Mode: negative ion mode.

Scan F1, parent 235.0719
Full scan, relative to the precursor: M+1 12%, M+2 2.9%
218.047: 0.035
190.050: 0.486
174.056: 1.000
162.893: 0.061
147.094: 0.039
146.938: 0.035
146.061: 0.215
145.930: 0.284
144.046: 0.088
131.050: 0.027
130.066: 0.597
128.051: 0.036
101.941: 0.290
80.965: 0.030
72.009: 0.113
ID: The ion is C11H11N2O4-. Likely class: Carboxylic acids and derivatives. Confidence 0.99. tR 110 s. CE 30.

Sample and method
Sample origin: Mus musculus
Mass spectrometer: Thermo Orbitrap Exploris 120
Preparation in this study: Ileal contents extracted with 80% methanol-water by vortex and ultrasonication at low temperature; ACQUITY UPLC HSS T3 column; Thermo Orbitrap Exploris 120, DDA, positive and negative HESI modes; QC injected periodically.
Material: ileal contents
Time: 8 weeks
Dose: 24 mg/kg
Strain: C57BL/6J
Treatment: sodium fluoride (gavage)
Extract: 80% methanol-water
Data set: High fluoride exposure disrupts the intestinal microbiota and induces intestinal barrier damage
